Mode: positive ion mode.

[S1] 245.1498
[86.060,260] = C4H8NO+
[86.096,386] = C5H12N+
[87.033,79]
[114.058,61]
[128.108,47] = C7H14NO+
[132.066,999] = C5H10NO3+
[151.087,47] = C8H11N2O+ (C3H10O3 lost)
[175.116,54]
[182.118,74] = C10H16NO2+ (CH5NO2 lost)
[200.130,101]
Best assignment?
Ion C11H21N2O4+, likely [M+H]+ of C11H20N2O4; structure open. Likely class: Carboxylic acids and derivatives. Estimated probability 0.91. RT 1.0 min.
Chance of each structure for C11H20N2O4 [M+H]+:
- isoleucyl-hydroxyproline, CCC(C)C(N)C(=O)N1CC(O)CC1C(=O)O: 0.10
- CC(C)CC(N)C(=O)N1CC(O)CC1C(=O)O: 0.10
- other: 0.80

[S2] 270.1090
[84.043,153]
[121.065,186] = C8H9O+
[152.057,781]
[152.082,385] = C7H10N3O+
[165.055,157] = C9H9O3+
[206.093,999] = C10H12N3O2+ (CH2O2 + H2O lost)
[207.094,179]
[224.104,851] = C10H14N3O3+ (CH2O2 lost)
[252.096,377]
[270.110,643] = C11H16N3O5+ precursor
Identity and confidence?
Ion formula C11H16N3O5+; adduct and structure open. Likely class: Carboxylic acids and derivatives. Estimated probability 0.99. RT 1.0 min.

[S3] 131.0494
[77.039,419] = C6H5+ (C3H2O lost)
[79.000,29]
[95.050,110]
[102.046,58]
[103.055,999] = C8H7+ (CO lost)
[104.057,45]
[105.044,136]
Best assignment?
Ion formula C9H7O+; adduct and structure open. Estimated probability 1.00. RT 1.1 min.

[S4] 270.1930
[86.097,87] = C5H12N+
[98.060,320] = C5H8NO+
[116.071,155] = C5H10NO2+
[129.105,103]
[160.920,63]
[166.126,66]
[183.148,439]
[211.145,999] = C11H19N2O2+ (CH5N3 lost)
[212.149,164]
[270.191,122] = C12H24N5O2+ precursor
Best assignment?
Ion C12H24N5O2+, likely [M+H]+ of C12H23N5O2; structure open. Likely class: Carboxylic acids and derivatives. Estimated probability 0.91. RT 1.7 min.
Chance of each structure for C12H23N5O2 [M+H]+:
- cyclo(L-Leu-Arg), CC(C)CC1NC(=O)C(CCCNC(=N)N)NC1=O: 0.49
- CCC(C)C1NC(=O)C(CCCNC(=N)N)NC1=O (in silico): 0.08
- other: 0.43

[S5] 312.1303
[116.071,59] = C5H10NO2+
[124.081,57]
[130.064,140]
[155.032,58]
[177.074,67]
[180.090,999] = C9H12N2O2+•
[181.090,139]
[241.149,61]
[242.941,62]
[255.171,49]
What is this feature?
Ion C12H18N5O5+, likely [M+H]+ of C12H17N5O5; structure open. Likely class: Purine nucleosides. Estimated probability 0.97. RT 1.8 min.
Chance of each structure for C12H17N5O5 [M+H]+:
- N2,N2-Dimethylguanosine, CN(C)c1nc2c(ncn2C2OC(CO)C(O)C2O)c(=O)[nH]1: 0.36
- other: 0.64

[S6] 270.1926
[86.097,75] = C5H12N+
[98.061,189] = C5H8NO+
[138.129,69] = C9H16N+
[141.102,123] = C7H13N2O+
[166.121,145] = C8H14N4+•
[183.149,574] = C10H19N2O+ (C2H5N3O lost)
[184.155,72]
[211.144,999] = C11H19N2O2+ (CH5N3 lost)
[212.147,74]
[270.193,280] = C12H24N5O2+ precursor
Best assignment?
Ion C12H24N5O2+, likely [M+H]+ of C12H23N5O2; structure open. Likely class: Carboxylic acids and derivatives. Estimated probability 0.97. RT 1.8 min.
Chance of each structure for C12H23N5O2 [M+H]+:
- cyclo(L-Leu-Arg), CC(C)CC1NC(=O)C(CCCNC(=N)N)NC1=O: 0.44
- CCC(C)C1NC(=O)C(CCCNC(=N)N)NC1=O (in silico): 0.07
- other: 0.49

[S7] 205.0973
[115.054,185] = C9H7+ (C2H6N2O2 lost)
[118.066,810] = C8H8N+ (*c1c[nH]c2ccccc12)
[130.064,168]
[132.080,199] = C9H10N+ (*Cc1c[nH]c2ccccc12)
[142.064,210]
[143.073,338] = C10H9N+•
[144.080,484] = C10H10N+ (CH3NO2 lost)
[146.060,999] = C9H8NO+ (C2H5NO lost)
[159.092,190] = C10H11N2+ tryptophan immonium
[188.070,275] = C11H10NO2+ (NH3 lost)
What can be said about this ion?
C11H12N2O2, seen as [M+H]+. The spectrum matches Tryptophan, NC(Cc1c[nH]c2ccccc12)C(=O)O (MSI level 2). Belongs to Indoles and derivatives. RT 1.9 min.

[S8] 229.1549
[84.044,520] = C4H6NO+
[86.097,599] = C5H12N+
[116.071,999] = C5H10NO2+
[118.946,40]
[126.089,36]
[138.091,64] = C8H12NO+ (C3H9NO2 lost)
[140.034,30]
[142.123,29]
[176.080,30]
[183.113,52] = C9H15N2O2+ (C2H6O lost)
Best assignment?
Ion C11H21N2O3+, likely [M+H]+ of C11H20N2O3; structure open. Likely class: Carboxylic acids and derivatives. Estimated probability 0.93. RT 2.2 min.
Chance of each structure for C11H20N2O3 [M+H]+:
- H-Ile-Pro-OH, CCC(C)C(N)C(=O)N1CCCC1C(=O)O: 0.19
- Leucylproline, CC(C)CC(N)C(=O)N1CCCC1C(=O)O: 0.10
- other: 0.71

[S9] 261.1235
[86.060,198]
[103.055,67] = C8H7+
[114.055,159] = C5H8NO2+
[120.081,999] = C8H10N+
[121.085,84]
[126.042,21]
[170.068,297] = C7H10N2O3+•
[170.097,50]
[233.128,43] = C13H17N2O2+ (CO lost)
[261.122,123] = C14H17N2O3+ precursor
Which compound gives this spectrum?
Tentative: cyclo(Phe-4-Hyp) (C14H16N2O3, [M+H]+), O=C1NC(Cc2ccccc2)C(=O)N2CC(O)CC12, or a close isomer. Compound class: Carboxylic acids and derivatives. RT 2.6 min.

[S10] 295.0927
[80.050,405] = C5H6N+
[108.045,135] = C6H6NO+
[122.024,636] = C6H4NO2+
[128.071,321] = C6H10NO2+
[134.025,143] = C7H4NO2+
[152.035,999] = C7H6NO3+
[177.101,360]
[221.093,243] = C11H13N2O3+ (C2H2O3 lost)
[223.110,249]
[249.087,303] = C12H13N2O4+ (CH2O2 lost)
Which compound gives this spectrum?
Ion C13H15N2O6+, likely [M+H]+ of C13H14N2O6; structure open. Estimated probability 0.89. RT 2.6 min.

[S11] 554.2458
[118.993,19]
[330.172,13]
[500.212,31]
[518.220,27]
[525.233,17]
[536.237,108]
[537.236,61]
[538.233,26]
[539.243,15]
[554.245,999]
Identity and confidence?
Not annotated. RT 4.0 min.

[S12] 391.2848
[105.070,155] = C8H9+
[107.085,168]
[133.102,197] = C10H13+
[145.102,224] = C11H13+
[147.117,171] = C11H15+
[159.118,189] = C12H15+
[161.133,165] = C12H17+
[213.164,439] = C16H21+
[355.263,999] = C24H35O2+ (2 H2O lost)
[356.266,251]
What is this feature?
C24H40O5, seen as [M+H-H2O]+. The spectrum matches cholic acid, CC(CCC(=O)O)C1CCC2C3C(O)CC4CC(O)CCC4(C)C3CC(O)C12C (MSI level 2). Isomers are not excluded. RT 4.9 min.

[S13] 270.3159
[85.101,19] = C6H13+
[100.110,6]
[102.128,44] = C6H16N+
[170.194,6]
[184.206,16] = C12H26N+ (C6H14 lost)
[185.211,7]
[186.222,236] = C12H28N+ (C6H12 lost)
[187.224,38]
[270.316,999] = C18H40N+ precursor
Annotation?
Ion formula C18H40N+; adduct and structure open. Likely class: Organonitrogen compounds. Estimated probability 1.00. RT 5.4 min.

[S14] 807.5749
[357.278,30]
[415.282,999] = C24H40NaO4+
[416.286,271]
[417.289,43]
[433.293,145] = C24H42NaO5+
[434.296,42]
Best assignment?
Ion formula C48H80NaO8+; adduct and structure open. Likely class: Steroids and steroid derivatives. Estimated probability 0.97. RT 5.9 min.

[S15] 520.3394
[86.097,99] = C5H12N+
[104.107,290] = C5H14NO+
[124.999,109] = C2H6O4P+
[184.074,999] = C5H15NO4P+
[185.077,78]
[258.108,38]
[431.252,46]
[449.260,36]
[502.332,42] = C26H49NO6P+ (H2O lost)
[520.337,71] = C26H51NO7P+ precursor
What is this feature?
Fragments are those of a lysophosphatidylcholine. Mass fits LPC 18:2, C26H50NO7P, as [M+H]+. The chain is known only by its carbons and double bonds. RT 6.0 min.

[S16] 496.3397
[86.096,61] = C5H12N+
[87.101,53]
[90.978,126]
[124.999,94]
[128.956,125]
[184.074,999] = C5H15NO4P+
[185.076,70]
[204.926,55]
[437.264,53]
[438.265,52] = C20H41NO7P+ (C4H10 lost)
Best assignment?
Ion formula C24H51NO7P+; adduct and structure open. Likely class: Glycerophospholipids. Estimated probability 0.99. RT 6.1 min.

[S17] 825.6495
[86.097,73] = C5H12N+
[184.074,999]
[226.951,96]
[264.269,99] = C18H34N+
[642.585,199] = C42H76NO3+
[643.571,78]
[764.596,86] = C43H84NNaO6P+ (C2H7NO lost)
[766.573,175] = C42H82NNaO7P+ (C3H9N lost)
[767.576,80]
[825.652,258] = C45H91N2NaO7P+ precursor
What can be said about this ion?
Ion formula C45H91N2NaO7P+; adduct and structure open. Estimated probability 0.92. RT 6.5 min.

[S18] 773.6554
[125.001,72] = C2H6O4P+
[158.960,56]
[184.074,999] = C5H15NO4P+
[185.076,125]
[200.952,90]
[226.952,117]
[236.247,64]
[336.930,61]
[401.281,57]
[721.108,57]
Which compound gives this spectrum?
Lipid: SM 39:1;O2 (C44H89N2O6P, [M+H]+). Sum composition; the individual chains are not resolved. RT 6.5 min.

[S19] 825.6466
[86.099,121]
[158.973,67]
[184.074,999]
[226.951,148]
[642.577,288]
[643.593,173]
[644.560,69] = C39H75NNaO4+
[766.577,375] = C42H82NNaO7P+ (C3H9N lost)
[767.578,335]
[825.647,240] = C45H91N2NaO7P+ precursor
What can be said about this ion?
Ion formula C45H91N2NaO7P+; adduct and structure open. Estimated probability 0.92. RT 6.6 min.

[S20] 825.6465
[86.096,142] = C5H12N+
[146.981,61] = C2H5NaO4P+
[184.074,999]
[185.079,63]
[226.951,63]
[642.581,244]
[643.583,100]
[766.568,209]
[767.576,191]
[825.647,138] = C45H91N2NaO7P+ precursor
Best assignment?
Ion formula C45H91N2NaO7P+; adduct and structure open. Estimated probability 0.92. RT 6.6 min.

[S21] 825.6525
[86.097,98] = C5H12N+
[124.998,70] = C4HN2O3+
[184.074,999]
[226.955,68]
[642.578,221]
[643.578,180]
[766.567,343]
[767.580,165]
[768.575,84]
[825.644,168] = C45H91N2NaO7P+ precursor
Best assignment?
Ion formula C45H91N2NaO7P+; adduct and structure open. Estimated probability 0.92. RT 6.8 min.

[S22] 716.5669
[184.075,238]
[200.952,66]
[226.953,66]
[252.270,228] = C17H34N+
[264.268,999] = C18H34N+
[265.272,189]
[282.279,193] = C18H36NO+
[506.493,75] = C33H64NO2+
[518.495,286] = C34H64NO2+
[536.506,143] = C34H66NO3+
What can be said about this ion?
Ion C40H78NO9+, likely [M+H]+ of C40H77NO9; structure open. Likely class: Sphingolipids. Estimated probability 0.96. RT 7.0 min.

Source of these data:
Source: Prevotella oris
Acquired on: maXis
Run details: extract: methanol; strain: Prevotella oris F0302; time: 72 h anaerobic incubation; medium: fecal culture medium with bile salts; material: bacterial culture; method: polar C18 reverse phase, positive ESI, maXis Q-ToF
Dataset: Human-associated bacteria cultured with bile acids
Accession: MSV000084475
